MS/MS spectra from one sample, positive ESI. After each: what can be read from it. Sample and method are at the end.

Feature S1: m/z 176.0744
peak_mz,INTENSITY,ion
176.0726,30,C7H14NO2S+ (precursor)
159.0478,75,C7H11O2S+ loss of NH3
148.0759,3,
130.0687,36,C6H12NS+ loss of CH2O2
125.0028,3,
113.0421,27,C6H9S+ loss of CH5NO2
105.0006,22,C3H5O2S+ loss of C4H9N
96.0808,4,
88.0394,4,
87.0265,51,C4H7S+ loss of C3H7NO2
86.9901,31,C3H3OS+ loss of C4H11NO
85.0109,19,C4H5S+ loss of C3H9NO2
84.0810,5,C5H10N+ loss of C2H4O2S
79.0543,4,
76.0219,17,C2H6NS+
74.0063,4,
72.0812,100,C4H10N+
70.0655,3,
Annotation: C7H14NO2S+; most likely C7H13NO2S as [M+H]+. No structure assigned. Retention time: 7.1 min.
Candidates for C7H13NO2S [M+H]+, with the chance of each: 2-propyl-1,3-thiazolidine-4-carboxylic acid, CCCC1NC(C(=O)O)CS1: 42%; 2-propan-2-yl-1,3-thiazolidine-4-carboxylic acid, CC(C)C1NC(C(=O)O)CS1: 15%; not listed: 43%

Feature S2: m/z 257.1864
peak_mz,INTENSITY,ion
257.1862,73,C13H25N2O3+ (precursor)
160.1335,4,C8H18NO2+ loss of C5H7NO
142.1229,14,C8H16NO+
120.0809,4,
116.0708,100,C5H10NO2+
110.0715,6,
107.0857,3,
102.0914,4,
86.0966,11,C5H12N+
79.0545,3,
70.0655,50,C4H8N+
Annotation: C13H25N2O3+; most likely C13H24N2O3 as [M+H]+. No structure assigned. Retention time: 7.7 min.
Candidates for C13H24N2O3 [M+H]+, with the chance of each: NCCCCCCCC(=O)N1CCCC1C(=O)O (in silico): 22%; not listed: 78%

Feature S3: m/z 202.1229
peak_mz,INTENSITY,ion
202.1229,41,C13H16NO+ (precursor)
160.0760,24,C10H10NO+ loss of C3H6
131.0494,100,C9H7O+ loss of C4H9N
103.0544,8,C8H7+ loss of C5H9NO
Annotation: Ion formula C13H16NO+; adduct and structure open. Retention time: 8.0 min.

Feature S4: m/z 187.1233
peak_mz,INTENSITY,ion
187.1254,4,C12H15N2+ (precursor)
170.0968,100,C12H12N+ loss of NH3
168.0811,5,
158.0968,79,C11H12N+ loss of CH3N
155.0732,7,
144.0811,27,C10H10N+ loss of C2H5N
143.0858,5,C11H11+ loss of CH4N2
143.0733,5,
70.0656,3,
Annotation: C12H15N2+; most likely C12H14N2 as [M+H]+. No structure assigned. Retention time: 8.0 min.
Candidates for C12H14N2 [M+H]+, with the chance of each: Tetrahydroharman, CC1NCCc2c1[nH]c1ccccc21: 30%; 1-methyl-2,3,4,5-tetrahydro-1H-pyrido[4,3-b]indole, CC1NCCc2[nH]c3ccccc3c21: 6%; CC1NCCc2c[nH]c3cccc1c23: 3%; not listed: 61%

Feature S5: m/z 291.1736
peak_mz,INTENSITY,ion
291.1733,16,C13H27N2O3S+ (precursor)
132.0843,100,C6H14NS+
84.0810,60,C5H10N+
Annotation: C13H27N2O3S+; most likely C13H26N2O3S as [M+H]+. No structure assigned. Retention time: 7.8 min.

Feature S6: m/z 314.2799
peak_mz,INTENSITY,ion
314.2798,100,C17H36N3O2+ (precursor)
297.2533,21,C17H33N2O2+ loss of NH3
296.2699,4,C17H34N3O+ loss of H2O
279.2430,7,C17H31N2O+ loss of H2O + NH3
257.2220,1,C14H29N2O2+ loss of C3H7N
240.1960,11,C14H26NO2+ loss of C3H10N2
239.2118,2,
226.1805,2,C13H24NO2+ loss of C4H12N2
222.1855,11,C14H24NO+ loss of C3H12N2O
215.1396,2,
197.1283,1,
180.1385,1,
169.1341,2,C9H17N2O+
151.1118,2,C10H15O+
133.1012,4,C10H13+
129.1387,3,C7H17N2+
129.1022,1,
112.1122,23,C7H14N+
110.0714,2,
109.1013,3,
105.0699,2,
98.0602,3,C5H8NO+
86.0966,4,
84.0810,13,C5H10N+
84.0446,3,
81.0701,2,
72.0811,16,C4H10N+
70.0655,13,C4H8N+
Annotation: Level 3: related to the [M+H]+ ion of 3-hydroxydecanoyl spermidine, CCCCCCCC(O)CC(=O)NCCCCNCCCN, with -H2 (-2.0157 Da). (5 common, 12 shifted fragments) Ion C17H36N3O2+, neutral C17H35N3O2. The scaffold is a hypothesis. Retention time: 7.5 min.

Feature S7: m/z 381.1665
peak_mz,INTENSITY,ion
363.1563,38,C18H23N2O6+ loss of H2O
346.1298,27,C18H20NO6+ loss of H2O + NH3
345.1454,22,C18H21N2O5+ loss of 2 H2O
285.1227,7,C16H17N2O3+ loss of C2H8O4
276.1232,44,C15H18NO4+
258.1128,31,C15H16NO3+
243.1134,51,C14H15N2O2+
240.1026,11,C15H14NO2+
234.1694,12,
233.1661,14,C14H21N2O+
232.0820,19,C9H14NO6+
202.0868,57,C12H12NO2+
184.0760,7,C12H10NO+
183.0921,18,C12H11N2+
172.0610,7,C7H10NO4+
170.0604,15,C11H8NO+
168.0811,13,C12H10N+
160.0761,100,C10H10NO+
156.0812,50,C11H10N+
144.0810,26,C10H10N+
132.0810,8,C9H10N+
130.0654,16,C9H8N+
121.0845,19,
120.0810,64,C8H10N+
86.0967,39,C5H12N+
85.0288,8,C4H5O2+
84.0811,11,C5H10N+
70.0656,21,C4H8N+
Annotation: C18H25N2O7+; most likely C18H24N2O7 as [M+H]+. No structure assigned. Retention time: 7.9 min.
Candidates for C18H24N2O7 [M+H]+, with the chance of each: COC(=O)C(N)Cc1cn(C2OC(CO)C(O)C(O)C2O)c2ccccc12 (in silico): 10%; CNC(Cc1c(C2OC(CO)C(O)C(O)C2O)[nH]c2ccccc12)C(=O)O: 5%; COC(=O)C(N)Cc1c(C2OC(CO)C(O)C(O)C2O)[nH]c2ccccc12 (in silico): 4%; not listed: 81%

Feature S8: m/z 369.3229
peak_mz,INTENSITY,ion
369.3232,100,C20H41N4O2+ (precursor)
355.0272,4,
352.2961,4,C20H38N3O2+ loss of NH3
295.2377,20,C17H31N2O2+ loss of C3H10N2
285.1591,6,
224.1650,27,C13H22NO2+
223.1813,4,C13H23N2O+
208.1000,5,
191.0741,6,
190.1231,3,
149.0961,3,
129.1388,43,C7H17N2+
121.1015,3,
112.1122,87,C7H14N+
110.0713,5,C5H8N3+
107.0857,6,C8H11+
105.0006,3,
93.0701,4,C7H9+
84.0810,27,C5H10N+
79.0545,3,C6H7+
72.0813,7,C4H10N+
70.0655,13,C4H8N+
Annotation: C20H41N4O2+; most likely C20H40N4O2 as [M+H]+. No structure assigned. Retention time: 7.2 min.

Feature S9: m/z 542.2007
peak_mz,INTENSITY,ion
380.1491,39,C14H26N3O7S+
305.1162,18,C12H21N2O5S+
259.1296,6,C11H19N2O5+
251.1061,51,
238.0710,6,C11H12NO5+
234.0797,100,C9H16NO4S+
216.0691,12,C9H14NO3S+
208.0608,7,C10H10NO4+
162.0221,38,C5H8NO3S+
148.0791,8,C6H14NOS+
144.0808,12,C10H10N+
144.0115,16,C5H6NO2S+
131.0527,32,C6H11OS+
130.0500,36,C5H8NO3+
129.0659,7,C5H9N2O2+
116.0166,22,C4H6NOS+
113.0421,12,C6H9S+
112.0394,8,C5H6NO2+
110.0715,5,C5H8N3+
105.0371,6,C4H9OS+
97.0286,6,C5H5O2+
86.0966,7,C5H12N+
85.0286,6,C4H5O2+
84.0811,5,C5H10N+
84.0446,12,C4H6NO+
79.0546,6,C6H7+
72.0812,5,C4H10N+
70.0655,31,C4H8N+
Annotation: C20H36N3O12S+; most likely C20H35N3O12S as [M+H]+. No structure assigned. Retention time: 7.5 min.

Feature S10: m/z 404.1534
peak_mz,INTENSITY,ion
404.1534,100,C15H27NNaO10+ (precursor)
333.1170,1,
287.1100,10,C11H20NaO7+
285.9541,1,
242.1001,13,C9H17NNaO5+
224.0905,1,C9H15NNaO4+
112.0369,1,C3H7NNaO2+
Annotation: C15H27NNaO10+; most likely C15H27NO10 as [M+Na]+. No structure assigned. Retention time: 6.2 min.
Candidates for C15H27NO10 [M+Na]+, with the chance of each: CC(C)(COC1OC(CO)C(O)C(O)C1O)C(O)C(=O)NCCC(=O)O: 19%; not listed: 81%

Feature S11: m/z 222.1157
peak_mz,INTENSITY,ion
222.1131,20,
205.0897,15,C9H17O3S+ loss of NH3
178.1229,10,
163.0755,4,
163.0392,4,
135.0442,6,
119.0493,13,C8H7O+
105.0006,8,C3H5O2S+
101.0962,15,C6H13O+
91.0543,9,C7H7+
86.9901,3,
83.0857,100,C6H11+
Annotation: Ion formula C9H20NO3S+; adduct and structure open. Likely class: Carboxylic acids and derivatives. Retention time: 7.7 min.

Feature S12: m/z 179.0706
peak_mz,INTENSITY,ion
179.0706,88,C10H11O3+ (precursor)
164.0471,4,
147.0444,3,
137.0600,100,C8H9O2+ loss of C2H2O
122.0364,4,
119.0493,8,C8H7O+ loss of C2H4O2
116.0166,4,
91.0544,6,C7H7+ loss of C3H4O3
76.0219,11,
Annotation: Ion formula C10H11O3+; adduct and structure open. Retention time: 8.0 min.

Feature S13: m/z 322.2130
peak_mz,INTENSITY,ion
322.2133,54,C17H28N3O3+ (precursor)
305.1862,25,C17H25N2O3+ loss of NH3
251.1388,11,C13H19N2O3+ loss of C4H9N
234.1128,87,C13H16NO3+ loss of C4H12N2
177.0548,100,C10H9O3+
145.0285,33,C9H5O2+
130.0501,5,C5H8NO3+
129.1024,12,C6H13N2O+
120.0806,14,C8H10N+
117.0336,5,C8H5O+
86.0966,19,C5H12N+
84.0810,18,C5H10N+
84.0448,9,C4H6NO+
74.0604,5,C3H8NO+
72.0811,60,C4H10N+
70.0656,34,C4H8N+
Annotation: C17H28N3O3+; most likely C17H27N3O3 as [M+H]+. No structure assigned. Retention time: 7.3 min.
Candidates for C17H27N3O3 [M+H]+, with the chance of each: COc1cc(C=CC(=O)NCCCNCCCCN)ccc1O (in silico): 18%; COc1cc(C=CC(=O)NCCCCNCCCN)ccc1O: 16%; not listed: 66%

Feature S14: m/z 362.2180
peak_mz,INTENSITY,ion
362.2179,82,C17H32NO7+ (precursor)
344.2076,23,C17H30NO6+ loss of H2O
326.1964,6,C17H28NO5+ loss of 2 H2O
252.1596,69,C14H22NO3+
234.1489,9,C14H20NO2+
224.1649,12,C13H22NO2+
206.1543,8,
184.1335,9,C10H18NO2+
166.1228,7,C10H16NO+
154.0865,9,C8H12NO2+
149.0963,24,C10H13O+
142.0863,5,C7H12NO2+
139.1119,5,C9H15O+
131.0858,5,C10H11+
126.0551,23,C6H8NO2+
121.1013,12,C9H13+
110.0714,4,
98.0602,100,C5H8NO+
93.0700,8,C7H9+
87.0442,13,C4H7O2+
86.0966,7,C5H12N+
86.0602,27,C4H8NO+
84.0447,5,C4H6NO+
83.0494,4,C5H7O+
81.0701,4,
79.0545,5,C6H7+
72.0812,4,
70.0655,18,C4H8N+
Annotation: Ion C17H32NO7+; neutral C17H31NO7, RDBE 3; structure open. Retention time: 7.7 min.

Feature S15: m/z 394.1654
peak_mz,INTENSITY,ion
394.1645,3,C15H28N3O7S+ (precursor)
319.1322,12,C13H23N2O5S+ loss of C2H5NO2
265.1216,15,C10H21N2O4S+
248.0952,50,C10H18NO4S+
162.0221,100,C5H8NO3S+
145.0685,25,C7H13OS+
144.0115,32,C5H6NO2S+
130.0500,7,C5H8NO3+
129.0659,5,C5H9N2O2+
127.0577,9,C7H11S+
120.0808,5,C8H10N+
116.0165,52,C4H6NOS+
105.0006,4,C3H5O2S+
93.0700,5,C7H9+
87.0806,3,
86.9900,7,C3H3OS+
86.0966,6,C5H12N+
84.0446,16,C4H6NO+
76.0219,3,
Annotation: Ion formula C15H28N3O7S+; adduct and structure open. Retention time: 7.8 min.

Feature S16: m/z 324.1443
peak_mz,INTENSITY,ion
324.1450,28,C16H22NO6+ (precursor)
306.1332,88,C16H20NO5+ loss of H2O
272.1716,11,
264.1230,14,C14H18NO4+ loss of C2H4O2
258.1124,18,C15H16NO3+ loss of CH6O3
255.1454,10,
249.1601,11,
246.1129,15,C14H16NO3+ loss of C2H6O3
221.1286,9,
198.0915,11,C13H12NO+
180.1021,29,C10H14NO2+
175.1192,21,
158.0929,7,
143.0579,9,
136.0758,57,C8H10NO+
132.0809,25,C9H10N+
130.0653,9,C9H8N+
129.1023,9,
127.0392,10,C6H7O3+
121.0649,23,C8H9O+
120.0809,65,C8H10N+
112.0394,11,C5H6NO2+
97.0285,23,C5H5O2+
91.0543,20,C7H7+
86.0966,100,C5H12N+
84.0810,20,C5H10N+
72.0811,11,C4H10N+
70.0655,58,C4H8N+
Annotation: Ion formula C16H22NO6+; adduct and structure open. Retention time: 7.6 min.

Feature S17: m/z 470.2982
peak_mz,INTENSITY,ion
470.2983,5,C22H40N5O6+ (precursor)
324.2283,3,
300.1919,7,C14H26N3O4+
260.1608,7,C11H22N3O4+
229.1552,72,C11H21N2O3+
211.1446,16,C11H19N2O2+
183.1496,20,C10H19N2O+
171.1132,12,C8H15N2O2+
169.1340,4,
169.0976,8,C8H13N2O2+
147.0766,11,C5H11N2O3+
146.0604,3,
143.1181,8,C7H15N2O+
141.1025,8,C7H13N2O+
132.1022,5,C6H14NO2+
86.0967,19,C5H12N+
72.0812,16,C4H10N+
70.0656,100,C4H8N+
Annotation: C22H40N5O6+; most likely C22H39N5O6 as [M+H]+. No structure assigned. Retention time: 8.0 min.

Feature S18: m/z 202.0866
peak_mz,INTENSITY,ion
202.0865,11,C12H12NO2+ (precursor)
170.0603,10,C11H8NO+ loss of CH4O
160.0760,100,C10H10NO+ loss of C2H2O
145.0524,6,
144.0446,3,C9H6NO+ loss of C3H6O
143.0732,8,
142.0654,4,C10H8N+ loss of C2H4O2
Annotation: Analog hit: Indolelactic acid | O=C(O)C(O)Cc1c[nH]c2ccccc12 | [M+H-H2O]+ | delta +14.0157 | +CH2. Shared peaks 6, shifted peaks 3. That gives C12H12NO2+. The link is tentative. Retention time: 7.9 min.

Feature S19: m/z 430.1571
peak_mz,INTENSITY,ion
430.1578,8,C16H24N5O9+ (precursor)
298.1144,76,C11H16N5O5+
280.1039,7,
268.1043,4,
262.0934,6,
202.0724,3,
178.0726,12,C7H8N5O+
136.0620,100,C5H6N5+
Annotation: C16H24N5O9+; most likely C16H23N5O9 as [M+H]+. No structure assigned. Retention time: 7.3 min.
Candidates for C16H23N5O9 [M+H]+, with the chance of each: OCC1OC(Nc2ncnc3c2ncn3C2OC(CO)C(O)C2O)C(O)C(O)C1O (in silico): 10%; N=C1N=CN=C2N(C3OC(CO)C(O)C3O)C=NC12C1OC(CO)C(O)C(O)C1O: 7%; O=C(CNc1ncnc2c1ncn2C1OC(CO)C(O)C1O)C(O)C(O)C(O)CO (in silico): 3%; not listed: 80%

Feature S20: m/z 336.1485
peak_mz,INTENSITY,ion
336.1482,42,C14H26NO6S+ (precursor)
319.1124,5,
318.1380,19,C14H24NO5S+ loss of H2O
244.1005,17,C11H18NO3S+ loss of C3H8O3
216.1057,7,C10H18NO2S+
198.0950,18,C10H16NOS+
197.1175,12,C11H17O3+
181.0685,8,C10H13OS+
170.0604,9,C11H8NO+
159.0919,14,
155.0527,9,C8H11OS+
143.1180,5,
140.1071,8,C8H14NO+
137.0421,7,C8H9S+
132.9957,5,C4H5O3S+
132.0116,100,C4H6NO2S+
123.0807,9,C8H11O+
120.0810,5,C8H10N+
97.1014,5,C7H13+
97.0108,10,C5H5S+
95.0857,25,C7H11+
93.0702,5,C7H9+
86.9901,5,C3H3OS+
86.0061,38,C3H4NS+
79.0546,5,C6H7+
76.0219,6,C2H6NS+
72.0812,6,C4H10N+
70.0655,5,C4H8N+
Annotation: C14H26NO6S+; most likely C14H25NO6S as [M+H]+. No structure assigned. Likely class: Carboxylic acids and derivatives. Retention time: 8.0 min.

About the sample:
Source given for the study: Solanum lycopersicum
Instrument: Q Exactive
This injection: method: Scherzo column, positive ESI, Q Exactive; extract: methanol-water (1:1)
Title: Tomato Endophyte Positive Mode
